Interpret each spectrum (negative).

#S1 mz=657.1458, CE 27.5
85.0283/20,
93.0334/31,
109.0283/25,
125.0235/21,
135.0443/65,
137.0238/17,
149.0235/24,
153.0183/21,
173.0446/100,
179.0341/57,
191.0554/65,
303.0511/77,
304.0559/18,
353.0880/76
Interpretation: Ion formula C31H29O16-; adduct and structure open.
Peak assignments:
125.0235 = C6H5O3-
135.0443 = C8H7O2-
137.0238 = C7H5O3-
149.0235 = C8H5O3-
153.0183 = C7H5O4-
173.0446 = C7H9O5-
179.0341 = C9H7O4-
191.0554 = C7H11O6-
303.0511 = C15H11O7-
353.0880 = C16H17O9-

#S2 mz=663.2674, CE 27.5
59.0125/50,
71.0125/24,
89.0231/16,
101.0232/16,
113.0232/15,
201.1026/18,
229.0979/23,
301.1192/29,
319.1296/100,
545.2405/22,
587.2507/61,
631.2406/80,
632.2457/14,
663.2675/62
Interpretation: Likely formula C34H40N4O10 ([M-H]-, ion C34H39N4O10-).
Peak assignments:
113.0232 = C3H3N3O2-•
201.1026 = C12H13N2O-
229.0979 = C13H13N2O2-
301.1192 = C16H17N2O4-
319.1296 = C16H19N2O5-
587.2507 = C32H35N4O7- (loss of C2H4O3)
631.2406 = C33H35N4O9- (loss of CH4O)
663.2675 = precursor

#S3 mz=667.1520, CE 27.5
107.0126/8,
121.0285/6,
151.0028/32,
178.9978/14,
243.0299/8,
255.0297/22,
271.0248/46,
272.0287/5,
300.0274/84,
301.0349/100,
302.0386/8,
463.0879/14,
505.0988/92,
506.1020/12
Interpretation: Likely formula C29H32O18 ([M-H]-, ion C29H31O18-). Class: Flavonoids.
Peak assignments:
121.0285 = C7H5O2-
243.0299 = C13H7O5-
300.0274 = C15H8O7-•
301.0349 = C15H9O7-
463.0879 = C21H19O12-
505.0988 = C23H21O13-

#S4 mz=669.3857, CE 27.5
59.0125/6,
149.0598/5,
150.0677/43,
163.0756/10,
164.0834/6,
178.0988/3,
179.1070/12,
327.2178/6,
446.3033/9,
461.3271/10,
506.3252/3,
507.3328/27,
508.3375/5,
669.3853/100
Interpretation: Likely formula C35H58O12 ([M-H]-, ion C35H57O12-).
Peak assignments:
149.0598 = C9H9O2-
150.0677 = C9H10O2-•
163.0756 = C10H11O2-
164.0834 = C10H12O2-•
179.1070 = C11H15O2-
327.2178 = C18H31O5-
446.3033 = C27H42O5-•
461.3271 = C28H45O5-
507.3328 = C29H47O7-
669.3853 = precursor

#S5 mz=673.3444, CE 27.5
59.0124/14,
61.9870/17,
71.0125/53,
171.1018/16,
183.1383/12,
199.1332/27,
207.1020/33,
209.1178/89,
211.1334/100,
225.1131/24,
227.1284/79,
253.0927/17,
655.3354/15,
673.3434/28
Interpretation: Ion formula C33H53O14-; adduct and structure open.
Peak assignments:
171.1018 = C9H15O3-
183.1383 = C11H19O2-
199.1332 = C11H19O3-
207.1020 = C12H15O3-
209.1178 = C12H17O3-
211.1334 = C12H19O3-
225.1131 = C12H17O4-
227.1284 = C12H19O4-
253.0927 = C9H17O8-
655.3354 = C33H51O13- (loss of H2O)
673.3434 = precursor

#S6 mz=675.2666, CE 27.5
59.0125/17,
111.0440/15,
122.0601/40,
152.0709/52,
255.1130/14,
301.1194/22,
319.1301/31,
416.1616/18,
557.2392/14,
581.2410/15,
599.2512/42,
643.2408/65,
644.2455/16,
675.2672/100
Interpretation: Likely formula C35H40N4O10 ([M-H]-, ion C35H39N4O10-). Class: Tetrapyrroles and derivatives.
Possible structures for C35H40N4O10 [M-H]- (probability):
Ep-PxB-3, COC(=O)C1C(=O)c2c([nH]c(Cc3[nH]c(C=O)c(C)c3CCO)c2C)C1c1[nH]c(C=C2NC(=O)C(C(O)CO)=C2C)c(C)c1CCC(=O)O (in silico) (0.18)
other (0.82)
Peak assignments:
111.0440 = C4H5N3O-•
122.0601 = C7H8NO-
152.0709 = C8H10NO2-
255.1130 = C15H15N2O2-
301.1194 = C16H17N2O4-
319.1301 = C16H19N2O5-
416.1616 = C24H22N3O4-
599.2512 = C33H35N4O7- (loss of C2H4O3)
643.2408 = C34H35N4O9- (loss of CH4O)
675.2672 = precursor

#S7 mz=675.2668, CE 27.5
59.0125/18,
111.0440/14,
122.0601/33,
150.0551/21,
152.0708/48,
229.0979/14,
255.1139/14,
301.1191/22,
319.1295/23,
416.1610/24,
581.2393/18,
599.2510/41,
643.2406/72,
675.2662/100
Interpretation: Likely formula C35H40N4O10 ([M-H]-, ion C35H39N4O10-). Class: Tetrapyrroles and derivatives.
Possible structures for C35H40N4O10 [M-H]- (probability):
Ep-PxB-3, COC(=O)C1C(=O)c2c([nH]c(Cc3[nH]c(C=O)c(C)c3CCO)c2C)C1c1[nH]c(C=C2NC(=O)C(C(O)CO)=C2C)c(C)c1CCC(=O)O (in silico) (0.18)
other (0.82)
Peak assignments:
111.0440 = C4H5N3O-•
150.0551 = C8H8NO2-
152.0708 = C8H10NO2-
229.0979 = C13H13N2O2-
255.1139 = C15H15N2O2-
301.1191 = C16H17N2O4-
319.1295 = C16H19N2O5-
416.1610 = C24H22N3O4-
599.2510 = C33H35N4O7- (loss of C2H4O3)
643.2406 = C34H35N4O9- (loss of CH4O)
675.2662 = precursor

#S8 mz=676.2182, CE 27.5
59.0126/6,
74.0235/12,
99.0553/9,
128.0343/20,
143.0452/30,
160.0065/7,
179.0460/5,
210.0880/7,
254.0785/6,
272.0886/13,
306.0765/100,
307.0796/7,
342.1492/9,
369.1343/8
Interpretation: Likely formula C31H39N3O12S ([M-H]-, ion C31H38N3O12S-). Class: Carboxylic acids and derivatives.
Peak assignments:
99.0553 = C4H7N2O-
128.0343 = C5H6NO3-
143.0452 = C5H7N2O3-
160.0065 = C5H6NO3S-
179.0460 = C8H7N2O3-
210.0880 = C9H12N3O3-
254.0785 = C10H12N3O5-
272.0886 = C10H14N3O6-

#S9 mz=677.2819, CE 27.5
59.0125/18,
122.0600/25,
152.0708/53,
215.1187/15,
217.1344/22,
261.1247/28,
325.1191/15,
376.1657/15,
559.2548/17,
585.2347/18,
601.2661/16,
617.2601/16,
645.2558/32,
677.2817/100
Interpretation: Ion formula C35H41N4O10-; adduct and structure open.
Peak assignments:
122.0600 = C5H6N4-•
152.0708 = C8H10NO2-
215.1187 = C13H15N2O-
217.1344 = C13H17N2O-
261.1247 = C14H17N2O3-
325.1191 = C18H17N2O4-
376.1657 = C22H22N3O3-
585.2347 = C32H33N4O7- (loss of C3H8O3)
601.2661 = C33H37N4O7- (loss of C2H4O3)
617.2601 = C33H37N4O8- (loss of C2H4O2)
645.2558 = C34H37N4O9- (loss of CH4O)
677.2817 = precursor

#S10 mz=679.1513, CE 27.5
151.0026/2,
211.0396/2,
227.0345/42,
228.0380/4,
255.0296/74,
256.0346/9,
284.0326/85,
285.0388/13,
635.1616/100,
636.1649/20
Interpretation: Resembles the [M-H]- spectrum of Luteolin 7-O-(6''-malonylglucoside) (O=C(O)CC(=O)OCC1OC(Oc2cc(O)c3c(=O)cc(-c4ccc(O)c(O)c4)oc3c2)C(O)C(O)C1O, m/z 533.0937); the precursor differs by +C6H10O4. So [M-H]- of C30H32O18. The formula is firmer than the structure.
Peak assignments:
227.0345 = C13H7O4-
284.0326 = C15H8O6-•
635.1616 = C29H31O16- (loss of CO2)

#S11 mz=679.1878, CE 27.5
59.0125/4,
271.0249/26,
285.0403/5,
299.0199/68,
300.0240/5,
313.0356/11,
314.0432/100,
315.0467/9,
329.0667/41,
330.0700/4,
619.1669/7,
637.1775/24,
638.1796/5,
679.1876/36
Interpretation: Likely formula C31H36O17 ([M-H]-, ion C31H35O17-). Class: Flavonoids.
Peak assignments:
285.0403 = C15H9O6-
313.0356 = C16H9O7-
314.0432 = C16H10O7-•
329.0667 = C17H13O7-
619.1669 = C29H31O15- (loss of C2H4O2)
637.1775 = C29H33O16- (loss of C2H2O)
679.1876 = precursor

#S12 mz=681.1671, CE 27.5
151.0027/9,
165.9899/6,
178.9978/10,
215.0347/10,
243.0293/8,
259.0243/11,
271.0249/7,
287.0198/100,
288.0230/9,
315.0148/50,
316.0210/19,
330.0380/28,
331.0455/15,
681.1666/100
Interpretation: Likely formula C30H34O18 ([M-H]-, ion C30H33O18-).
Peak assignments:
215.0347 = C12H7O4-
243.0293 = C13H7O5-
259.0243 = C13H7O6-
330.0380 = C16H10O8-•
331.0455 = C16H11O8-
681.1666 = precursor

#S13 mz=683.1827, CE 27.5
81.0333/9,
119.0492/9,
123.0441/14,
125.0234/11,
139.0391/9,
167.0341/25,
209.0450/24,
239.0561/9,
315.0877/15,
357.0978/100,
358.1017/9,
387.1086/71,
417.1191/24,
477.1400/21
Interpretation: Likely formula C30H36O18 ([M-H]-, ion C30H35O18-).
Peak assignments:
119.0492 = C8H7O-
123.0441 = C7H7O2-
125.0234 = C6H5O3-
139.0391 = C7H7O3-
167.0341 = C8H7O4-
209.0450 = C10H9O5-
239.0561 = C11H11O6-
315.0877 = C17H15O6-
357.0978 = C19H17O7-
387.1086 = C20H19O8-
417.1191 = C21H21O9-
477.1400 = C23H25O11-

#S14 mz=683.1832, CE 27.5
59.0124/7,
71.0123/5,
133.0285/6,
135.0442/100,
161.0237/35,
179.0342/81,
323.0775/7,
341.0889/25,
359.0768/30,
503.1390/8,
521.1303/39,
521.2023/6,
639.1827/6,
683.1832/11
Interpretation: Ion formula C30H35O18-; adduct and structure open.
Peak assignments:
133.0285 = C8H5O2-
135.0442 = C8H7O2-
161.0237 = C9H5O3-
179.0342 = C9H7O4-
323.0775 = C15H15O8-
341.0889 = C15H17O9-
359.0768 = C18H15O8-
503.1390 = C21H27O14-
521.1303 = C24H25O13-
521.2023 = C26H33O11-
683.1832 = precursor

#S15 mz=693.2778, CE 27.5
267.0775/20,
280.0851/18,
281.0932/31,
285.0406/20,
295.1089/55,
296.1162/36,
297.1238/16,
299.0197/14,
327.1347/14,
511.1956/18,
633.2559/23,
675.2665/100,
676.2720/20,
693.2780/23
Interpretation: Ion formula C35H41N4O11-; adduct and structure open.
Peak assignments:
267.0775 = C15H11N2O3-
280.0851 = C16H12N2O3-•
281.0932 = C16H13N2O3-
295.1089 = C17H15N2O3-
296.1162 = C17H16N2O3-•
297.1238 = C17H17N2O3-
327.1347 = C18H19N2O4-
633.2559 = C33H37N4O9- (loss of C2H4O2)
675.2665 = C35H39N4O10- (loss of H2O)
693.2780 = precursor

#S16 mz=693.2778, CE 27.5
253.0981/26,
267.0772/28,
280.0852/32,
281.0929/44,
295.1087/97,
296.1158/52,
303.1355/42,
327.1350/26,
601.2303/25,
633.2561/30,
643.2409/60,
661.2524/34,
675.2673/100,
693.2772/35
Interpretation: Ion formula C35H41N4O11-; adduct and structure open.
Peak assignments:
253.0981 = C15H13N2O2-
267.0772 = C15H11N2O3-
280.0852 = C16H12N2O3-•
281.0929 = C16H13N2O3-
295.1087 = C17H15N2O3-
296.1158 = C17H16N2O3-•
303.1355 = C16H19N2O4-
327.1350 = C18H19N2O4-
601.2303 = C32H33N4O8- (loss of C3H8O3)
633.2561 = C33H37N4O9- (loss of C2H4O2)
643.2409 = C34H35N4O9- (loss of CH6O2)
661.2524 = C34H37N4O10- (loss of CH4O)
675.2673 = C35H39N4O10- (loss of H2O)
693.2772 = precursor

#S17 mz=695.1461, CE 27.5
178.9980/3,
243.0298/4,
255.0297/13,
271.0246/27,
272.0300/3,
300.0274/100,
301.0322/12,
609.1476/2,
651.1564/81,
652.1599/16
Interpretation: Level 3: related to the [M-H]- ion of Quercetin 3-O-malonylglucoside, O=C(O)CC(=O)OCC1OC(Oc2c(-c3ccc(O)c(O)c3)oc3cc(O)cc(O)c3c2=O)C(O)C(O)C1O, with +C6H10O4 (+146.0579 Da). Ion C30H31O19-, neutral C30H32O19. The scaffold is a hypothesis.
Peak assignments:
243.0298 = C13H7O5-
300.0274 = C15H8O7-•
651.1564 = C29H31O17- (loss of CO2)

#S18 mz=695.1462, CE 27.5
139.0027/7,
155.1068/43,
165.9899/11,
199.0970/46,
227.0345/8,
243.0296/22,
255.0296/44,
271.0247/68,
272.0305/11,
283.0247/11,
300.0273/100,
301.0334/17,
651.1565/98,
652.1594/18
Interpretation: Likely formula C30H32O19 ([M-H]-, ion C30H31O19-). Class: Flavonoids.
Possible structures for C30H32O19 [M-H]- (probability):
Quercetin 3-(6''-malonylneohesperidoside), CC1OC(OC2C(Oc3c(-c4ccc(O)c(O)c4)oc4cc(O)cc(O)c4c3=O)OC(COC(=O)CC(=O)O)C(O)C2O)C(O)C(O)C1O (0.49)
other (0.51)
Peak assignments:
155.1068 = C9H15O2-
199.0970 = C10H15O4-
227.0345 = C13H7O4-
243.0296 = C13H7O5-
300.0273 = C15H8O7-•
651.1565 = C29H31O17- (loss of CO2)

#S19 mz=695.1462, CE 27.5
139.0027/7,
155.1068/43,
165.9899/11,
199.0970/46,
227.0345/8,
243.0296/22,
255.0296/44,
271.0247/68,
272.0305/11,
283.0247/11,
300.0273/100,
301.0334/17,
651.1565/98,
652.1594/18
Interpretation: Likely formula C30H32O19 ([M-H]-, ion C30H31O19-). Class: Flavonoids.
Possible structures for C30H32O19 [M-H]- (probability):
Quercetin 3-(6''-malonylneohesperidoside), CC1OC(OC2C(Oc3c(-c4ccc(O)c(O)c4)oc4cc(O)cc(O)c4c3=O)OC(COC(=O)CC(=O)O)C(O)C2O)C(O)C(O)C1O (0.49)
other (0.51)
Peak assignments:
155.1068 = C9H15O2-
199.0970 = C10H15O4-
227.0345 = C13H7O4-
243.0296 = C13H7O5-
300.0273 = C15H8O7-•
651.1565 = C29H31O17- (loss of CO2)

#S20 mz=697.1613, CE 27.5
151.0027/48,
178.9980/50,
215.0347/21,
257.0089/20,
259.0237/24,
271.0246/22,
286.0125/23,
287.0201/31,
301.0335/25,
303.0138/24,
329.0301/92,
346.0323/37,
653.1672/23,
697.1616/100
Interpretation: Likely formula C30H34O19 ([M-H]-, ion C30H33O19-).
Peak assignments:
215.0347 = C12H7O4-
259.0237 = C13H7O6-
329.0301 = C16H9O8-
346.0323 = C16H10O9-•
697.1616 = precursor

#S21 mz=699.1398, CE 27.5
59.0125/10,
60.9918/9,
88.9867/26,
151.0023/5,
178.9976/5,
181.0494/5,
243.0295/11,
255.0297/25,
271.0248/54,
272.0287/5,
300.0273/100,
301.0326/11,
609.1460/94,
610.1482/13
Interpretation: Likely formula C28H30O18 ([M+HCOO]-, ion C29H31O20-).
Peak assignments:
243.0295 = C13H7O5-
300.0273 = C15H8O7-•
609.1460 = C27H29O16- (loss of C2H2O4)

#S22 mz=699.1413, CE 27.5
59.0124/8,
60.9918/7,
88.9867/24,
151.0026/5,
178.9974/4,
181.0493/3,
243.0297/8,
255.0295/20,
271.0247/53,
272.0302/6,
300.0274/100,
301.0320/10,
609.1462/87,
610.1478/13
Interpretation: Likely formula C28H30O18 ([M+HCOO]-, ion C29H31O20-).
Peak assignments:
243.0297 = C13H7O5-
300.0274 = C15H8O7-•
609.1462 = C27H29O16- (loss of C2H2O4)

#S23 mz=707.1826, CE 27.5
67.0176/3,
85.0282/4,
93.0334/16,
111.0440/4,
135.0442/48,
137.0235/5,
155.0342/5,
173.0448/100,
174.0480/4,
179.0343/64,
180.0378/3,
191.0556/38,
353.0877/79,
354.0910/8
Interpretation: Ion formula C32H35O18-; adduct and structure open. Class: Organooxygen compounds.
Peak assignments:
135.0442 = C8H7O2-
137.0235 = C7H5O3-
155.0342 = C7H7O4-
173.0448 = C7H9O5-
179.0343 = C9H7O4-
191.0556 = C7H11O6-
353.0877 = C16H17O9-

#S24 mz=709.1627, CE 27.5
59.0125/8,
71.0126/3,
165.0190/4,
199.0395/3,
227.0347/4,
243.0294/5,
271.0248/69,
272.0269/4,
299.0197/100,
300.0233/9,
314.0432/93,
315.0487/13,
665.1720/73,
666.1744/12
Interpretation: Likely formula C31H34O19 ([M-H]-, ion C31H33O19-). Class: Flavonoids.
Peak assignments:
165.0190 = C8H5O4-
227.0347 = C13H7O4-
243.0294 = C13H7O5-
314.0432 = C16H10O7-•
665.1720 = C30H33O17- (loss of CO2)

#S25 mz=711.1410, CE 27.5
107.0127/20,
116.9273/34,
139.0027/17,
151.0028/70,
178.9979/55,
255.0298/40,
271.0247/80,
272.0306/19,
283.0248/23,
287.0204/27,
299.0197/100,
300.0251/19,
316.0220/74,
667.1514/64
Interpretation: Likely formula C30H32O20 ([M-H]-, ion C30H31O20-).
Peak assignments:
316.0220 = C15H8O8-•
667.1514 = C29H31O18- (loss of CO2)

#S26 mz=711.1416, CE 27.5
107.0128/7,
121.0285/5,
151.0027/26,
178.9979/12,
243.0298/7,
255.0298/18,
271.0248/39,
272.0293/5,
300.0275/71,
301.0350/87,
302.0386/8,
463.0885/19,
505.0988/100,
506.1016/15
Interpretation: Likely formula C30H32O20 ([M-H]-, ion C30H31O20-). Class: Flavonoids.
Possible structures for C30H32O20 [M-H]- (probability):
O=C(O)CC(=O)OCC1OC(Oc2c(-c3ccc(OC4OC(CO)C(O)C(O)C4O)c(O)c3)oc3cc(O)cc(O)c3c2=O)C(O)C(O)C1O (0.12)
O=C(O)CC(=O)OCC1OC(Oc2cc(-c3oc4cc(O)cc(O)c4c(=O)c3OC3OC(CO)C(O)C(O)C3O)ccc2O)C(O)C(O)C1O (in silico) (0.06)
other (0.82)
Peak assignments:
121.0285 = C7H5O2-
243.0298 = C13H7O5-
300.0275 = C15H8O7-•
301.0350 = C15H9O7-
463.0885 = C21H19O12-
505.0988 = C23H21O13-

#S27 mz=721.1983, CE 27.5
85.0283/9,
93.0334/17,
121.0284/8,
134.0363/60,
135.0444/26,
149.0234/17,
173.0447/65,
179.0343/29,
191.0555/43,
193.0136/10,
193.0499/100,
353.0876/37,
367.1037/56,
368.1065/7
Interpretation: Ion formula C33H37O18-; adduct and structure open. Class: Organooxygen compounds.
Peak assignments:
134.0363 = C8H6O2-•
135.0444 = C8H7O2-
149.0234 = C8H5O3-
173.0447 = C7H9O5-
179.0343 = C9H7O4-
191.0555 = C7H11O6-
193.0136 = C9H5O5-
193.0499 = C10H9O4-
353.0876 = C16H17O9-
367.1037 = C17H19O9-

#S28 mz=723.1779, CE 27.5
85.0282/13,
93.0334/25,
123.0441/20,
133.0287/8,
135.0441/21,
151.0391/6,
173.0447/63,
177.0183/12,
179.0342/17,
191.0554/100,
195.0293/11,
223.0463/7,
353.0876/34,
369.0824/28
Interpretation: Ion formula C32H35O19-; adduct and structure open. Class: Organooxygen compounds.
Peak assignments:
133.0287 = C8H5O2-
135.0441 = C8H7O2-
151.0391 = C8H7O3-
173.0447 = C7H9O5-
177.0183 = C9H5O4-
179.0342 = C9H7O4-
191.0554 = C7H11O6-
195.0293 = C9H7O5-
223.0463 = C7H11O8-
353.0876 = C16H17O9-
369.0824 = C16H17O10-

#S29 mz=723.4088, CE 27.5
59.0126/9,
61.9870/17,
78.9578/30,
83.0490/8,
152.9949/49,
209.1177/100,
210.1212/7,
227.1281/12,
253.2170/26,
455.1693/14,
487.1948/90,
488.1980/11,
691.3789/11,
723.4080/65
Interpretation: Ion formula C35H64O13P-; adduct and structure open. Class: Glycerophospholipids.
Peak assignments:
152.9949 = C3H6O5P-
209.1177 = C12H17O3-
227.1281 = C12H19O4-
253.2170 = C16H29O2-
455.1693 = C18H32O11P-
487.1948 = C19H36O12P-
723.4080 = precursor

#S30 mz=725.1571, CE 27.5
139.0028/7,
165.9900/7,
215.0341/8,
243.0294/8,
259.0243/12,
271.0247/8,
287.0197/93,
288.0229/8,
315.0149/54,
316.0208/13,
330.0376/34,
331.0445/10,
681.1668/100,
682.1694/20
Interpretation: Likely formula C31H34O20 ([M-H]-, ion C31H33O20-).
Peak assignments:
215.0341 = C12H7O4-
243.0294 = C13H7O5-
259.0243 = C13H7O6-
330.0376 = C16H10O8-•
331.0445 = C16H11O8-
681.1668 = C30H33O18- (loss of CO2)

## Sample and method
Organism listed for the study: Dioscorea bulbifera
Mass spectrometer: Q Exactive
Dataset: Reference metabolome of Dioscorea bulbifera, several tissues, redundant spectra removed
